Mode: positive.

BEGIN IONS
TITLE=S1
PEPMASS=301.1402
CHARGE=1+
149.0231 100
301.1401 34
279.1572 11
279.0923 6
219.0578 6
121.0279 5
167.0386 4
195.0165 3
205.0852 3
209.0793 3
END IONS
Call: Ion C16H22NaO4+, likely [M+Na]+ of C16H22O4; structure open. Likely class: Benzene and substituted derivatives. Eluted at 1.2 min.
Peaks: 121.0279 C7H5O2+; 149.0231 C8H5O3+; 301.1401 C16H22NaO4+ precursor
Chance of each structure for C16H22O4 [M+Na]+: 35% Dibutyl terephthalate, CCCCOC(=O)c1ccc(C(=O)OCCCC)cc1; 31% Dibutyl phthalate, CCCCOC(=O)c1ccccc1C(=O)OCCCC; 6% dibutyl benzene-1,3-dicarboxylate, CCCCOC(=O)c1cccc(C(=O)OCCCC)c1; 3% bis(2-methylpropyl) benzene-1,4-dicarboxylate, CC(C)COC(=O)c1ccc(C(=O)OCC(C)C)cc1; 25% none of these

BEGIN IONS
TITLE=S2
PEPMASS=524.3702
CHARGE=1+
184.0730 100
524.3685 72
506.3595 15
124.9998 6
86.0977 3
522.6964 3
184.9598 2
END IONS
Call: LPC 18:0, C26H54NO7P, [M+H]+ (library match). The spectrum gives chain length, not branching or attachment site. Belongs to lysophosphatidylcholine. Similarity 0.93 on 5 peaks. Eluted at 2.2 min.
Peaks: 184.0730 C5H15NO4P+; 506.3595 C26H53NO6P+ loss of H2O; 524.3685 C26H55NO7P+ precursor

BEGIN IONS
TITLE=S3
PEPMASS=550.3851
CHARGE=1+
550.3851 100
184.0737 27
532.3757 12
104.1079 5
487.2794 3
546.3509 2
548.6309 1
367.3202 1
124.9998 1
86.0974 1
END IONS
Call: Level 3: LPC 20:1 | C28H56NO7P | [M+H]+. Eluted at 2.5 min.
Peaks: 104.1079 C5H14NO+; 184.0737 C5H15NO4P+; 367.3202 C23H43O3+; 532.3757 C28H55NO6P+ loss of H2O; 550.3851 C28H57NO7P+ precursor

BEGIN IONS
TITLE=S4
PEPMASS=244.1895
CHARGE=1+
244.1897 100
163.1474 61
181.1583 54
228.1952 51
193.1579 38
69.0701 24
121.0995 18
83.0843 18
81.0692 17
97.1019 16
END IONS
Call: The ion is C13H26NO3+. Eluted at 3.3 min.
Peaks: 69.0701 C5H9+; 81.0692 C6H9+; 97.1019 C7H13+; 163.1474 C12H19+ loss of CH7NO3; 181.1583 C12H21O+ loss of CH5NO2; 244.1897 C13H26NO3+ precursor

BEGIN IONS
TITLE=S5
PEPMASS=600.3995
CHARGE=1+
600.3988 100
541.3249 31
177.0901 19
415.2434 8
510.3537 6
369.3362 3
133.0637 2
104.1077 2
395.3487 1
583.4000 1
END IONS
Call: Lipid LPC 22:1 (C30H60NO7P, [M+Na]+); chains and positions are not fixed. Eluted at 3.5 min.
Peaks: 104.1077 C5H14NO+; 133.0637 C9H9O+; 177.0901 C11H13O2+; 369.3362 C23H45O3+; 395.3487 C23H48NaO3+; 541.3249 C27H51NaO7P+ loss of C3H9N; 600.3988 C30H60NNaO7P+ precursor

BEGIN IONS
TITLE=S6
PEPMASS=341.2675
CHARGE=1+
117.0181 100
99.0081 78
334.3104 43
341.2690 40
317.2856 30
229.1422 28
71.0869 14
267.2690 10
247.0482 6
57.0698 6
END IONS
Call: Ion C20H37O4+, likely [M+H]+ of C20H36O4; structure open. Likely class: Fatty Acyls. Eluted at 3.5 min.
Peaks: 57.0698 C4H9+; 99.0081 C4H3O3+; 117.0181 C4H5O4+; 229.1422 C12H21O4+; 267.2690 C18H35O+ loss of C2H2O3; 341.2690 C20H37O4+ precursor
Chance of each structure for C20H36O4 [M+H]+: 26% Bis(2-ethylhexyl), CCCCC(CC)COC(=O)C=CC(=O)OCC(CC)CCCC; 9% 2-Butenedioic acid (2Z)-, dioctyl ester, CCCCCCCCOC(=O)C=CC(=O)OCCCCCCCC; 6% 1-O-pentyl 4-O-undecyl (Z)-but-2-enedioate, CCCCCCCCCCCOC(=O)C=CC(=O)OCCCCC; 5% bis(6-methylheptyl) (Z)-but-2-enedioate, CC(C)CCCCCOC(=O)C=CC(=O)OCCCCCC(C)C; 5% bis(3-methyl-2-propan-2-ylbutyl) (Z)-but-2-enedioate, CC(C)C(COC(=O)C=CC(=O)OCC(C(C)C)C(C)C)C(C)C; 49% none of these

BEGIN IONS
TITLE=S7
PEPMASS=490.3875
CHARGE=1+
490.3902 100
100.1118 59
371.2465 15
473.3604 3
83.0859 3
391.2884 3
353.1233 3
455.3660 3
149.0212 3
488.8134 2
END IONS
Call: Ion C30H52NO4+, likely [M+H]+ of C30H51NO4; structure open. Likely class: Steroids and steroid derivatives. Eluted at 3.6 min.
Peaks: 83.0859 C6H11+; 100.1118 C6H14N+; 473.3604 C30H49O4+ loss of NH3; 490.3902 C30H52NO4+ precursor

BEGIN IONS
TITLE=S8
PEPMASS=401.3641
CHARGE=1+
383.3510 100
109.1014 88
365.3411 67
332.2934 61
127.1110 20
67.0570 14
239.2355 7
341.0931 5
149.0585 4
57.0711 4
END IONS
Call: Ion C24H49O4+, likely [M+H]+ of C24H48O4; structure open. Eluted at 3.7 min.
Peaks: 109.1014 C8H13+; 127.1110 C8H15O+; 239.2355 C16H31O+; 365.3411 C24H45O2+ loss of 2 H2O; 383.3510 C24H47O3+ loss of H2O

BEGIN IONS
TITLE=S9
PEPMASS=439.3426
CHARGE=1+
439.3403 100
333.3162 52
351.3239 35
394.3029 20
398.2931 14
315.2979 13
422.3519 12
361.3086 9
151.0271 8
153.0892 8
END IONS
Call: The ion is C26H47O5+. Another ion of the same compound would help confirm this. Eluted at 4.1 min.
Peaks: 333.3162 C23H41O+; 351.3239 C23H43O2+ loss of C3H4O3; 361.3086 C24H41O2+ loss of C2H6O3; 439.3403 C26H47O5+ precursor

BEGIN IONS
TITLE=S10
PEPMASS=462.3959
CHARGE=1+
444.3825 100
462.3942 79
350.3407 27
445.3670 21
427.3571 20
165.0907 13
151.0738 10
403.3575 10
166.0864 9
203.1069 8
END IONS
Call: Formula C29H51NO3 ([M+H]+), rings plus double bonds: 5. No structure assigned. Eluted at 4.2 min.
Peaks: 165.0907 C10H13O2+; 166.0864 C9H12NO2+; 203.1069 C13H15O2+; 350.3407 C23H44NO+; 403.3575 C27H47O2+ loss of C2H5NO; 427.3571 C29H47O2+ loss of H2O + NH3; 444.3825 C29H50NO2+ loss of H2O; 445.3670 C29H49O3+ loss of NH3; 462.3942 C29H52NO3+ precursor

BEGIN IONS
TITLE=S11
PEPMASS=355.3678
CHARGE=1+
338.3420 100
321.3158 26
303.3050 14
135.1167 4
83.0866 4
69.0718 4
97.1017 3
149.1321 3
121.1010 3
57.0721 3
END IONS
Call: Tentative composition C22H47N2O+. Eluted at 4.6 min.
Peaks: 135.1167 C10H15+; 338.3420 C22H44NO+ loss of NH3

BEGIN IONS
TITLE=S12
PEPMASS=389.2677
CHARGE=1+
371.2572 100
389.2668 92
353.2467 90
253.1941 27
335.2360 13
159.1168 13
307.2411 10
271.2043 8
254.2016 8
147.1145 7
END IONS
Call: The ion is C24H37O4+. Likely class: Steroids and steroid derivatives. Eluted at 4.8 min.
Peaks: 159.1168 C12H15+; 253.1941 C19H25+; 271.2043 C19H27O+; 307.2411 C23H31+ loss of CH6O4; 335.2360 C24H31O+ loss of 3 H2O; 353.2467 C24H33O2+ loss of 2 H2O; 371.2572 C24H35O3+ loss of H2O; 389.2668 C24H37O4+ precursor

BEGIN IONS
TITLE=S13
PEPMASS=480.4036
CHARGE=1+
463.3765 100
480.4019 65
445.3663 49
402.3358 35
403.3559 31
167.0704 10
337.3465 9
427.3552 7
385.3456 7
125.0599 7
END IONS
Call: The ion is C29H54NO4+. Eluted at 4.9 min.
Peaks: 125.0599 C7H9O2+; 167.0704 C9H11O3+; 337.3465 C23H45O+; 385.3456 C27H45O+ loss of C2H9NO3; 402.3358 C26H44NO2+ loss of C3H10O2; 403.3559 C27H47O2+ loss of C2H7NO2; 427.3552 C29H47O2+ loss of 2 H2O + NH3; 445.3663 C29H49O3+ loss of H2O + NH3; 463.3765 C29H51O4+ loss of NH3; 480.4019 C29H54NO4+ precursor

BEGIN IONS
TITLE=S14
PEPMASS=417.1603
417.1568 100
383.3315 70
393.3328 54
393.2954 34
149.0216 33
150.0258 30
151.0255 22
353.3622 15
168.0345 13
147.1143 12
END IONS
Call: Unknown. Eluted at 5.2 min.

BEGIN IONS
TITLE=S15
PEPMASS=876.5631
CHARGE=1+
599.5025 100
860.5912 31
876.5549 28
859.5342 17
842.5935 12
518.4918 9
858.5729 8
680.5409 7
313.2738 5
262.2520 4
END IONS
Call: Lipid: PI 36:4 (C45H79O13P, [M+NH4]+). Only the total of carbons and double bonds is known. Eluted at 5.3 min.
Peaks: 313.2738 C19H37O3+; 518.4918 C34H64NO2+; 599.5025 C39H67O4+; 680.5409 C40H75NO5P+; 859.5342 C45H80O13P+ loss of NH3; 876.5549 C45H83NO13P+ precursor

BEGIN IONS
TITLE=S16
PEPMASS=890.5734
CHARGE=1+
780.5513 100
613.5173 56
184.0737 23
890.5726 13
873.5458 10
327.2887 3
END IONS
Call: The ion is C46H85NO13P+. Likely class: Glycerophospholipids. Eluted at 5.6 min.
Peaks: 184.0737 C5H15NO4P+; 613.5173 C40H69O4+; 873.5458 C46H82O13P+ loss of NH3; 890.5726 C46H85NO13P+ precursor

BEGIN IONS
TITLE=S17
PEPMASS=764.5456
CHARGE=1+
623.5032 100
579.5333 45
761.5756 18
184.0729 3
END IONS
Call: Fragments are those of a phosphatidylserine. Mass fits PS 34:0, C40H78NO10P, as [M+H]+. Only the total of carbons and double bonds is known. Eluted at 6.3 min.
Peaks: 579.5333 C37H71O4+; 623.5032 C34H72O7P+

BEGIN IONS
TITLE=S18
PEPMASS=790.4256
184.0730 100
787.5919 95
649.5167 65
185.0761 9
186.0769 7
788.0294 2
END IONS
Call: No confident match or formula. Eluted at 6.4 min.

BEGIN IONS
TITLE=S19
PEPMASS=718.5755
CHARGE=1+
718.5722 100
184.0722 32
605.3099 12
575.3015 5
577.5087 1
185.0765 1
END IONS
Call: [M+H]+ of PC O-32:1, C40H80NO7P (rule-based lipid annotation). Eluted at 6.6 min.
Peaks: 184.0722 C5H15NO4P+; 718.5722 C40H81NO7P+ precursor

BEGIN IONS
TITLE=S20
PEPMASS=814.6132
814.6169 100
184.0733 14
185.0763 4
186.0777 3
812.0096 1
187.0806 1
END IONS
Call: Not annotated. Eluted at 6.9 min.

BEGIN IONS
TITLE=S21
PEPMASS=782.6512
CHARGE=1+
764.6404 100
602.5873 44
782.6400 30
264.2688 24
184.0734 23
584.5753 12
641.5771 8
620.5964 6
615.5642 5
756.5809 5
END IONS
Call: Ion C46H88NO8+, likely [M+H]+ of C46H87NO8; structure open. Likely class: Sphingolipids. Eluted at 7.5 min.
Peaks: 184.0734 C9H12O4+•; 264.2688 C18H34N+; 584.5753 C40H74NO+; 602.5873 C40H76NO2+; 620.5964 C40H78NO3+; 764.6404 C46H86NO7+ loss of H2O

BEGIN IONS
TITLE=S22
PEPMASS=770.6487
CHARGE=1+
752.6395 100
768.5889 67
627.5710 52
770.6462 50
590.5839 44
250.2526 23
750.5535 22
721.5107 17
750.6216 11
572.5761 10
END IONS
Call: Ion C45H88NO8+, likely [M+H]+ of C45H87NO8; structure open. Likely class: Sphingolipids. Eluted at 7.7 min.
Peaks: 250.2526 C17H32N+; 572.5761 C39H74NO+; 590.5839 C39H76NO2+; 627.5710 C42H75O3+; 752.6395 C45H86NO7+ loss of H2O; 770.6462 C45H88NO8+ precursor

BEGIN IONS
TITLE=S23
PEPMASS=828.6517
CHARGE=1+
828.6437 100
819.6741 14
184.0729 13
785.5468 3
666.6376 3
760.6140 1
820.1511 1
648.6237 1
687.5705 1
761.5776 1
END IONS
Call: Precursor ion composition C47H91NO8P+; no structure assigned. Eluted at 7.8 min.
Peaks: 184.0729 C5H15NO4P+; 666.6376 C42H84NO4+; 687.5705 C40H80O6P+; 828.6437 C47H91NO8P+ precursor

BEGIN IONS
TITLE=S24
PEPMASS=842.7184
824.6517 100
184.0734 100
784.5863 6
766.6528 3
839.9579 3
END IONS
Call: No annotation. Eluted at 8.0 min.

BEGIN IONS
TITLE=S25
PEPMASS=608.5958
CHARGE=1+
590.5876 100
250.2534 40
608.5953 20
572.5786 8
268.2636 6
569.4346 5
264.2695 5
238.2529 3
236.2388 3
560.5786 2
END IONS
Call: The ion is C39H78NO3+. Eluted at 8.3 min.
Peaks: 250.2534 C17H32N+; 264.2695 C18H34N+; 268.2636 C17H34NO+; 572.5786 C39H74NO+ loss of 2 H2O; 590.5876 C39H76NO2+ loss of H2O; 608.5953 C39H78NO3+ precursor

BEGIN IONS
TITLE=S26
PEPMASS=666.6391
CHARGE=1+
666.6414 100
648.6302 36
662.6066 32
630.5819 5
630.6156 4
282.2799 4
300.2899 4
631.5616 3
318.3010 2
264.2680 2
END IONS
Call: Lipid Cer 42:1;O3 (C42H83NO4, [M+H]+); chains and positions are not fixed. Eluted at 8.3 min.
Peaks: 264.2680 C18H34N+; 282.2799 C18H36NO+; 300.2899 C18H38NO2+; 318.3010 C18H40NO3+; 630.6156 C42H80NO2+ loss of 2 H2O; 648.6302 C42H82NO3+ loss of H2O; 666.6414 C42H84NO4+ precursor

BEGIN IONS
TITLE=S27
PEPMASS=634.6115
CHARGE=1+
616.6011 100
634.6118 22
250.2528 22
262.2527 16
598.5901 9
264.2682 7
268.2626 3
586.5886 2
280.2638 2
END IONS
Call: The ion is C41H80NO3+. Eluted at 8.4 min.
Peaks: 250.2528 C17H32N+; 262.2527 C18H32N+; 264.2682 C18H34N+; 598.5901 C41H76NO+ loss of 2 H2O; 616.6011 C41H78NO2+ loss of H2O; 634.6118 C41H80NO3+ precursor

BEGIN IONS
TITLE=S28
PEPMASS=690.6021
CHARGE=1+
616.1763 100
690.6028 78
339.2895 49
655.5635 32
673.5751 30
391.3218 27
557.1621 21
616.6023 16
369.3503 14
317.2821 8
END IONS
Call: diacylglycerol; DG 18:1_22:3; C43H76O5; [M+NH4]+. Chain lengths come from the fragments; sn-positions and double-bond positions are open. Eluted at 8.4 min.
Peaks: 317.2821 C22H37O+; 339.2895 C21H39O3+; 369.3503 C27H45+; 391.3218 C25H43O3+; 616.6023 C41H78NO2+ loss of C2H2O3; 655.5635 C43H75O4+ loss of H2O + NH3; 673.5751 C43H77O5+ loss of NH3; 690.6028 C43H80NO5+ precursor

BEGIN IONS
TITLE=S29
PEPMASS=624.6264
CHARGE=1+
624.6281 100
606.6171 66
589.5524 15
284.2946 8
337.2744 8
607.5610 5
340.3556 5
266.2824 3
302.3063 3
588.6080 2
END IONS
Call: Level 3: C40H81NO3 | [M+H]+ | Cer 40:0;O2 or isomer. Belongs to ceramide. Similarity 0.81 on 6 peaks. Eluted at 8.7 min.
Peaks: 266.2824 C18H36N+; 284.2946 C18H38NO+; 302.3063 C18H40NO2+; 340.3556 C22H46NO+; 588.6080 C40H78NO+ loss of 2 H2O; 606.6171 C40H80NO2+ loss of H2O; 624.6281 C40H82NO3+ precursor

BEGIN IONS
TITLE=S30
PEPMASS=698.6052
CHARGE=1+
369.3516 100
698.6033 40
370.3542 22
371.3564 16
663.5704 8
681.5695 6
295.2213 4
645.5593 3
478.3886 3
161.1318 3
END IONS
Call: Ion C45H80NO4+, likely [M+NH4]+ of C45H76O4; structure open. Likely class: Steroids and steroid derivatives. Eluted at 8.8 min.
Peaks: 369.3516 C27H45+; 663.5704 C45H75O3+ loss of H2O + NH3; 698.6033 C45H80NO4+ precursor

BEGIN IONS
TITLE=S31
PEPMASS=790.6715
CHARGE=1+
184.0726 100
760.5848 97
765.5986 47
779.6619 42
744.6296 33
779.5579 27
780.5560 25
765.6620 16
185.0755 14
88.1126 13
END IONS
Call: [M+H]+ of PC O-37:0, C45H92NO7P (rule-based lipid annotation). Eluted at 9.1 min.
Peaks: 88.1126 C5H14N+; 184.0726 C5H15NO4P+; 744.6296 C43H87NO6P+ loss of C2H6O

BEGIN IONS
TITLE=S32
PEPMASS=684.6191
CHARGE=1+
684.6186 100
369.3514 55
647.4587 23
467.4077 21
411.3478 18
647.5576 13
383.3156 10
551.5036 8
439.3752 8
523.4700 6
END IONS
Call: Tentative composition C41H82NO6+. Eluted at 9.2 min.
Peaks: 369.3514 C27H45+; 383.3156 C23H43O4+; 411.3478 C25H47O4+; 439.3752 C27H51O4+; 467.4077 C29H55O4+; 523.4700 C33H63O4+; 551.5036 C35H67O4+; 684.6186 C41H82NO6+ precursor

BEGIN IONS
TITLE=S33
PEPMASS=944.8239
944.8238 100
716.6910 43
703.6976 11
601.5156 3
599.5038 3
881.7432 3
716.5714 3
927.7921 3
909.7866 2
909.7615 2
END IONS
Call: No annotation. Eluted at 9.3 min.

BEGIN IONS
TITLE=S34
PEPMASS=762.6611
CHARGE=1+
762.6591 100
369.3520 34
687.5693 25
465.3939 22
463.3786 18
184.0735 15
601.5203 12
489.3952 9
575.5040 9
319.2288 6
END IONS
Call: [M+NH4]+ of TG 44:3, C47H84O6 (rule-based lipid annotation). Only the total of carbons and double bonds is known. Eluted at 9.4 min.
Peaks: 369.3520 C27H45+; 463.3786 C29H51O4+; 465.3939 C29H53O4+; 489.3952 C31H53O4+; 575.5040 C37H67O4+; 601.5203 C39H69O4+; 762.6591 C47H88NO6+ precursor

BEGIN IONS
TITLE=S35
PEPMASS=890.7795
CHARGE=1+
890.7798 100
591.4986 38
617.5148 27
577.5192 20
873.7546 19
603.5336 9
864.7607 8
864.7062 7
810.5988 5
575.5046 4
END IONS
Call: The ion is C55H104NO7+. Likely class: Glycerolipids. Eluted at 9.6 min.
Peaks: 575.5046 C37H67O4+; 577.5192 C37H69O4+; 591.4986 C37H67O5+; 603.5336 C39H71O4+; 617.5148 C39H69O5+; 864.7607 C53H102NO7+ loss of C2H2; 873.7546 C55H101O7+ loss of NH3; 890.7798 C55H104NO7+ precursor

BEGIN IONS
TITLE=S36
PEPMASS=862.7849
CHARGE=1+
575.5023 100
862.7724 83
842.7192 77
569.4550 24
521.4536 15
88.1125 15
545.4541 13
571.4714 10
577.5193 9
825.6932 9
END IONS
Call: The ion is C54H104NO6+. Eluted at 9.9 min.
Peaks: 521.4536 C33H61O4+; 575.5023 C37H67O4+; 577.5193 C37H69O4+

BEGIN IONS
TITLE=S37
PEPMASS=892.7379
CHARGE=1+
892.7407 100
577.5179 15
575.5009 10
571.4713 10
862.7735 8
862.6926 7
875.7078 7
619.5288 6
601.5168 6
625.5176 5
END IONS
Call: The ion is C57H98NO6+. Likely class: Glycerolipids. Eluted at 9.9 min.
Peaks: 571.4713 C37H63O4+; 575.5009 C37H67O4+; 577.5179 C37H69O4+; 601.5168 C39H69O4+; 619.5288 C39H71O5+; 625.5176 C41H69O4+; 862.6926 C55H92NO6+ loss of C2H6; 875.7078 C57H95O6+ loss of NH3; 892.7407 C57H98NO6+ precursor

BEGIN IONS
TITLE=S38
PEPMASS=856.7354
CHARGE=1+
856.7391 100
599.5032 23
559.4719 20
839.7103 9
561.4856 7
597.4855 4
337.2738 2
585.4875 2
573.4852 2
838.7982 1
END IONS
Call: [M+NH4]+ of TG 51:5, C54H94O6 (rule-based lipid annotation). Eluted at 10.0 min.
Peaks: 337.2738 C21H37O3+; 559.4719 C36H63O4+; 561.4856 C36H65O4+; 573.4852 C37H65O4+; 585.4875 C38H65O4+; 597.4855 C39H65O4+; 599.5032 C39H67O4+; 839.7103 C54H95O6+ loss of NH3; 856.7391 C54H98NO6+ precursor

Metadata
Species: Mus musculus
Preparation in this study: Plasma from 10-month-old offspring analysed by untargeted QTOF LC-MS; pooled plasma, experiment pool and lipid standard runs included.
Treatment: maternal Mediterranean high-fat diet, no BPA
Time: 10 months
Material: plasma
Dataset: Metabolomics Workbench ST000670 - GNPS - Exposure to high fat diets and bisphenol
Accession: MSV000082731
